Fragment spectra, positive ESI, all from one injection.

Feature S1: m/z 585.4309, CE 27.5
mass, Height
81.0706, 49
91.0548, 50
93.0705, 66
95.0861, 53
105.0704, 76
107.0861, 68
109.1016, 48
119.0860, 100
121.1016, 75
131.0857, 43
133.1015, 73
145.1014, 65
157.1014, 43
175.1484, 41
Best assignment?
Formula C40H56O3, ion [M+H]+. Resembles Antheraxanthin (CC(C=CC=C(C)C=CC1=C(C)CC(O)CC1(C)C)=CC=CC=C(C)C=CC=C(C)C=CC12OC1(C)CC(O)CC2(C)C) but not peak for peak; possibly an isomer.
Annotated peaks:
- 93.0705 C7H9+
- 95.0861 C7H11+
- 105.0704 C8H9+
- 107.0861 C8H11+
- 109.1016 C8H13+
- 119.0860 C9H11+
- 121.1016 C9H13+
- 131.0857 C10H11+
- 133.1015 C10H13+
- 145.1014 C11H13+
- 157.1014 C12H13+
- 175.1484 C13H19+

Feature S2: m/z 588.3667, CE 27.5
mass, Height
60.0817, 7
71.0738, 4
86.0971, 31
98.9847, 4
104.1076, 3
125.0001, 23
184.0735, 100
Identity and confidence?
Lipid PC 22:3 (C30H54NO8P, [M+H]+); chains and positions are not fixed. (p = 0.93).
Annotated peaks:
- 60.0817 C3H10N+
- 86.0971 C5H12N+
- 98.9847 H4O4P+
- 125.0001 C2H6O4P+
- 184.0735 C5H15NO4P+

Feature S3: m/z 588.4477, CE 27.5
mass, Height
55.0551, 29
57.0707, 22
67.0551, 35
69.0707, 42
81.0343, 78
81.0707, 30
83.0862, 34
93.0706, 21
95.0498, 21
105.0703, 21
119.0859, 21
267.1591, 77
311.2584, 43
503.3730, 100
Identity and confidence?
Ion C32H62NO8+, likely [M+NH4]+ of C32H58O8; structure open. (p = 0.91).
Annotated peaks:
- 55.0551 C4H7+
- 57.0707 C4H9+
- 67.0551 C5H7+
- 69.0707 C5H9+
- 81.0343 C5H5O+
- 81.0707 C6H9+
- 83.0862 C6H11+
- 93.0706 C7H9+
- 95.0498 C6H7O+
- 105.0703 C8H9+
- 119.0859 C9H11+
- 267.1591 C15H23O4+
- 311.2584 C19H35O3+
- 503.3730 C31H51O5+ (CH11NO3 lost)

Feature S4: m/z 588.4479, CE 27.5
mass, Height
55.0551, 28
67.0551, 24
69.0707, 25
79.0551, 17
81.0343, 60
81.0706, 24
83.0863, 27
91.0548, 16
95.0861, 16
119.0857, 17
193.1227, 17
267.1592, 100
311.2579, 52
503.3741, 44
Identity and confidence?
Ion C32H62NO8+, likely [M+NH4]+ of C32H58O8; structure open. (p = 0.92).
Annotated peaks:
- 55.0551 C4H7+
- 67.0551 C5H7+
- 69.0707 C5H9+
- 79.0551 C6H7+
- 81.0343 C5H5O+
- 81.0706 C6H9+
- 83.0863 C6H11+
- 91.0548 C7H7+
- 95.0861 C7H11+
- 119.0857 C9H11+
- 193.1227 C12H17O2+
- 267.1592 C15H23O4+
- 311.2579 C19H35O3+
- 503.3741 C31H51O5+ (CH11NO3 lost)

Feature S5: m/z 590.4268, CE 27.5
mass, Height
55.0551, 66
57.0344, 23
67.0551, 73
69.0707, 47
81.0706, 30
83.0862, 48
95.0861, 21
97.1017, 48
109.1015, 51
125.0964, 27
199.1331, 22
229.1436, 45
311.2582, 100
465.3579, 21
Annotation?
Ion C31H60NO9+, likely [M+NH4]+ of C31H56O9; structure open. Likely class: Glycerolipids. (p = 0.96).
Annotated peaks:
- 55.0551 C4H7+
- 57.0344 C3H5O+
- 67.0551 C5H7+
- 69.0707 C5H9+
- 81.0706 C6H9+
- 83.0862 C6H11+
- 95.0861 C7H11+
- 97.1017 C7H13+
- 109.1015 C8H13+
- 125.0964 C8H13O+
- 199.1331 C11H19O3+
- 229.1436 C12H21O4+
- 311.2582 C19H35O3+
- 465.3579 C28H49O5+ (C3H11NO4 lost)

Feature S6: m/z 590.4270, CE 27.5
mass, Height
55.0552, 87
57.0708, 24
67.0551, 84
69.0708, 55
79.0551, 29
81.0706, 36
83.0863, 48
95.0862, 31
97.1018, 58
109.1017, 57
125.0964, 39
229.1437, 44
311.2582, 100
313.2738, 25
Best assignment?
Ion C31H60NO9+, likely [M+NH4]+ of C31H56O9; structure open. (p = 0.96).
Annotated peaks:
- 55.0552 C4H7+
- 57.0708 C4H9+
- 67.0551 C5H7+
- 69.0708 C5H9+
- 79.0551 C6H7+
- 81.0706 C6H9+
- 83.0863 C6H11+
- 95.0862 C7H11+
- 97.1018 C7H13+
- 109.1017 C8H13+
- 125.0964 C8H13O+
- 229.1437 C12H21O4+
- 311.2582 C19H35O3+
- 313.2738 C19H37O3+

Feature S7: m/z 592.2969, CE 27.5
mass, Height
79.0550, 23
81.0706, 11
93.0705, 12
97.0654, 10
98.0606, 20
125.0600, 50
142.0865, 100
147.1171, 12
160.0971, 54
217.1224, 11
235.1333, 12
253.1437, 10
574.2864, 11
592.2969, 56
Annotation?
Best ion formula, uncertain: C27H46NO13+. (p = 0.78).
Annotated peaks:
- 79.0550 C6H7+
- 81.0706 C6H9+
- 93.0705 C7H9+
- 97.0654 C6H9O+
- 98.0606 C5H8NO+
- 125.0600 C7H9O2+
- 142.0865 C7H12NO2+
- 147.1171 C11H15+
- 160.0971 C7H14NO3+
- 217.1224 C14H17O2+
- 235.1333 C14H19O3+
- 253.1437 C14H21O4+
- 574.2864 C27H44NO12+ (H2O lost)
- 592.2969 C27H46NO13+ (precursor)

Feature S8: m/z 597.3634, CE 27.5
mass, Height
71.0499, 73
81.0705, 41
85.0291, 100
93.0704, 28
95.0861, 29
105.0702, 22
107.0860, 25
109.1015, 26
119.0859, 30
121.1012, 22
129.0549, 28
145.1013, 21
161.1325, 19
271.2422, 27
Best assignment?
Ion formula C32H53O10+; adduct and structure open. (p = 1.00).
Annotated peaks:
- 71.0499 C4H7O+
- 81.0705 C6H9+
- 85.0291 C4H5O2+
- 93.0704 C7H9+
- 95.0861 C7H11+
- 105.0702 C8H9+
- 107.0860 C8H11+
- 109.1015 C8H13+
- 119.0859 C9H11+
- 121.1012 C9H13+
- 129.0549 C6H9O3+
- 145.1013 C11H13+
- 161.1325 C12H17+
- 271.2422 C20H31+

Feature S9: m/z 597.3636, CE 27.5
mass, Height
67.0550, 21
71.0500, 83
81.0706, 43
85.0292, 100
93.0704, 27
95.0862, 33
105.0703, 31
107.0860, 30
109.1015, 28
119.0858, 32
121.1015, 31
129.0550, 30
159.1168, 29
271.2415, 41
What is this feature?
Ion formula C32H53O10+; adduct and structure open. Likely class: Prenol lipids. (p = 1.00).
Annotated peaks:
- 67.0550 C5H7+
- 71.0500 C4H7O+
- 81.0706 C6H9+
- 85.0292 C4H5O2+
- 93.0704 C7H9+
- 95.0862 C7H11+
- 105.0703 C8H9+
- 107.0860 C8H11+
- 109.1015 C8H13+
- 119.0858 C9H11+
- 121.1015 C9H13+
- 129.0550 C6H9O3+
- 159.1168 C12H15+

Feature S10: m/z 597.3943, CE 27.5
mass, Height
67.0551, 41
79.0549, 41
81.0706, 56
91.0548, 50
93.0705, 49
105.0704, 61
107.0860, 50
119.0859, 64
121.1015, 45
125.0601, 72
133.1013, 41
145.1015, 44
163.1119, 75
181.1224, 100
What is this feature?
Ion formula C40H53O4+; adduct and structure open. (p = 1.00).
Annotated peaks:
- 67.0551 C5H7+
- 79.0549 C6H7+
- 81.0706 C6H9+
- 91.0548 C7H7+
- 93.0705 C7H9+
- 105.0704 C8H9+
- 107.0860 C8H11+
- 119.0859 C9H11+
- 121.1015 C9H13+
- 125.0601 C7H9O2+
- 133.1013 C10H13+
- 145.1015 C11H13+
- 163.1119 C11H15O+
- 181.1224 C11H17O2+

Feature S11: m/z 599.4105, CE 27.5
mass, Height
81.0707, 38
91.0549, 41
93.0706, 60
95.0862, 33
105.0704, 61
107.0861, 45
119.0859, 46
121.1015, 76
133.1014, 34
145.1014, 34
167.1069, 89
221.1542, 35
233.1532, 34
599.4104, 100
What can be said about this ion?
Ion formula C40H55O4+; adduct and structure open. (p = 0.94).
Annotated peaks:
- 81.0707 C6H9+
- 91.0549 C7H7+
- 93.0706 C7H9+
- 95.0862 C7H11+
- 105.0704 C8H9+
- 107.0861 C8H11+
- 119.0859 C9H11+
- 121.1015 C9H13+
- 133.1014 C10H13+
- 145.1014 C11H13+
- 167.1069 C10H15O2+
- 221.1542 C14H21O2+
- 599.4104 C40H55O4+ (precursor)

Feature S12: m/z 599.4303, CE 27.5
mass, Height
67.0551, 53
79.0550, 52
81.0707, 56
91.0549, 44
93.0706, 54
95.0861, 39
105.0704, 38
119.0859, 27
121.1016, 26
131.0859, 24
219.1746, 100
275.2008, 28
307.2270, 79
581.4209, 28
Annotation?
Best ion formula, uncertain: C37H59O6+. (p = 0.56).
Annotated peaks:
- 67.0551 C5H7+
- 79.0550 C6H7+
- 81.0707 C6H9+
- 91.0549 C7H7+
- 93.0706 C7H9+
- 95.0861 C7H11+
- 105.0704 C8H9+
- 119.0859 C9H11+
- 121.1016 C9H13+
- 131.0859 C10H11+
- 219.1746 C15H23O+
- 275.2008 C18H27O2+
- 307.2270 C19H31O3+
- 581.4209 C37H57O5+ (H2O lost)

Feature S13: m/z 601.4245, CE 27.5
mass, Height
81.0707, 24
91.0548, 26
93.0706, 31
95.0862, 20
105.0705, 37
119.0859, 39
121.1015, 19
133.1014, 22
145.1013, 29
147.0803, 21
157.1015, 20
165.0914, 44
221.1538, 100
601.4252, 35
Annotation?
Ion formula C40H57O4+; adduct and structure open. (p = 0.98).
Annotated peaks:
- 81.0707 C6H9+
- 91.0548 C7H7+
- 93.0706 C7H9+
- 95.0862 C7H11+
- 105.0705 C8H9+
- 119.0859 C9H11+
- 121.1015 C9H13+
- 133.1014 C10H13+
- 145.1013 C11H13+
- 147.0803 C10H11O+
- 157.1015 C12H13+
- 165.0914 C10H13O2+
- 221.1538 C14H21O2+
- 601.4252 C40H57O4+ (precursor)

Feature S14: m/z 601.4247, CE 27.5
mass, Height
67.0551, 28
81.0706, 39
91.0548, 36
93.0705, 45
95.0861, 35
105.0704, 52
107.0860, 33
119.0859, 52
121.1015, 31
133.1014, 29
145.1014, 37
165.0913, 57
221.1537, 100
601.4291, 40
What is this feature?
Ion formula C40H57O4+; adduct and structure open. (p = 0.98).
Annotated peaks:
- 67.0551 C5H7+
- 81.0706 C6H9+
- 91.0548 C7H7+
- 93.0705 C7H9+
- 95.0861 C7H11+
- 105.0704 C8H9+
- 107.0860 C8H11+
- 119.0859 C9H11+
- 121.1015 C9H13+
- 133.1014 C10H13+
- 145.1014 C11H13+
- 165.0913 C10H13O2+
- 221.1537 C14H21O2+
- 601.4291 C40H57O4+ (precursor)

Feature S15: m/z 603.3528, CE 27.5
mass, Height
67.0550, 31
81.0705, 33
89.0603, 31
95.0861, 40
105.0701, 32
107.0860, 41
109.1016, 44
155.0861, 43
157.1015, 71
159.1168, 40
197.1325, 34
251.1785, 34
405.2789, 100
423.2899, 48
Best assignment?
Best ion formula, uncertain: C34H51O9+. (p = 0.89).
Annotated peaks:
- 67.0550 C5H7+
- 81.0705 C6H9+
- 95.0861 C7H11+
- 105.0701 C8H9+
- 107.0860 C8H11+
- 109.1016 C8H13+
- 155.0861 C12H11+
- 157.1015 C12H13+
- 159.1168 C12H15+
- 197.1325 C15H17+
- 405.2789 C28H37O2+ (C6H14O7 lost)
- 423.2899 C28H39O3+ (C6H12O6 lost)

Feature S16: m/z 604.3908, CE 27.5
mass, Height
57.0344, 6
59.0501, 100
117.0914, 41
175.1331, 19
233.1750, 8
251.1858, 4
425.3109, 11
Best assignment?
Ion C27H58NO13+, likely [M+NH4]+ of C27H54O13; structure open. (p = 0.99).
Annotated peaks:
- 57.0344 C3H5O+
- 59.0501 C3H7O+
- 117.0914 C6H13O2+
- 175.1331 C9H19O3+
- 233.1750 C12H25O4+
- 425.3109 C21H45O8+ (C6H13NO5 lost)

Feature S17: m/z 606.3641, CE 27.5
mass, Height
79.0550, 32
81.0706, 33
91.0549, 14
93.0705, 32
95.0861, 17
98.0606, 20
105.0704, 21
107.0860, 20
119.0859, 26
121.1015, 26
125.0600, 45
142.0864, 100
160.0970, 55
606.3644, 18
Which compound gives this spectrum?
Best ion formula, uncertain: C33H52NO9+. (p = 0.83).
Annotated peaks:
- 79.0550 C6H7+
- 81.0706 C6H9+
- 91.0549 C7H7+
- 93.0705 C7H9+
- 95.0861 C7H11+
- 98.0606 C5H8NO+
- 105.0704 C8H9+
- 107.0860 C8H11+
- 119.0859 C9H11+
- 121.1015 C9H13+
- 125.0600 C7H9O2+
- 142.0864 C7H12NO2+
- 160.0970 C7H14NO3+
- 606.3644 C33H52NO9+ (precursor)

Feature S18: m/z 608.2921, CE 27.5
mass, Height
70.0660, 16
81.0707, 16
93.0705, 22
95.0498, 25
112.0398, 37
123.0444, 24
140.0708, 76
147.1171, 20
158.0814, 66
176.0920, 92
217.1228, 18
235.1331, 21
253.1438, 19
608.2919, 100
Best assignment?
Best ion formula, uncertain: C27H46NO14+. (p = 0.57).
Annotated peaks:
- 70.0660 C4H8N+
- 81.0707 C6H9+
- 93.0705 C7H9+
- 95.0498 C6H7O+
- 112.0398 C5H6NO2+
- 123.0444 C7H7O2+
- 140.0708 C7H10NO2+
- 147.1171 C11H15+
- 158.0814 C7H12NO3+
- 176.0920 C7H14NO4+
- 217.1228 C14H17O2+
- 235.1331 C14H19O3+
- 253.1438 C14H21O4+
- 608.2919 C27H46NO14+ (precursor)

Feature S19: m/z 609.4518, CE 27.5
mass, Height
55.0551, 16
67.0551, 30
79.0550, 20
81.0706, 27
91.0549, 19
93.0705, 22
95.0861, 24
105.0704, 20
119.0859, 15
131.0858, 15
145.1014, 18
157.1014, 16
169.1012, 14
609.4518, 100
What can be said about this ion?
Ion formula C39H61O5+; adduct and structure open. (p = 0.95).
Annotated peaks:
- 55.0551 C4H7+
- 67.0551 C5H7+
- 79.0550 C6H7+
- 81.0706 C6H9+
- 91.0549 C7H7+
- 93.0705 C7H9+
- 95.0861 C7H11+
- 105.0704 C8H9+
- 119.0859 C9H11+
- 131.0858 C10H11+
- 145.1014 C11H13+
- 157.1014 C12H13+
- 169.1012 C13H13+
- 609.4518 C39H61O5+ (precursor)

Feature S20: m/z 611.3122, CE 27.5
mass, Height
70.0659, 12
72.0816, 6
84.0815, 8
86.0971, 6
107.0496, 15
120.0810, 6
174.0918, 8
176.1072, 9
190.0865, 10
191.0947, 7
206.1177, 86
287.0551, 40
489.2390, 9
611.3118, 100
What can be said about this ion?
C37H42N2O6, [M+H]+: Liensinine or an isomer (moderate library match). COc1cc2c(cc1OC)C(Cc1ccc(O)c(Oc3cc4c(cc3OC)CCN(C)C4Cc3ccc(O)cc3)c1)N(C)CC2.
Annotated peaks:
- 107.0496 C7H7O+
- 174.0918 C11H12NO+
- 176.1072 C11H14NO+
- 190.0865 C11H12NO2+
- 206.1177 C12H16NO2+
- 489.2390 C29H33N2O5+ (C8H10O lost)
- 611.3118 C37H43N2O6+ (precursor)

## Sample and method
Study organism: Lycium chinense
Acquired on: Q Exactive
Dataset: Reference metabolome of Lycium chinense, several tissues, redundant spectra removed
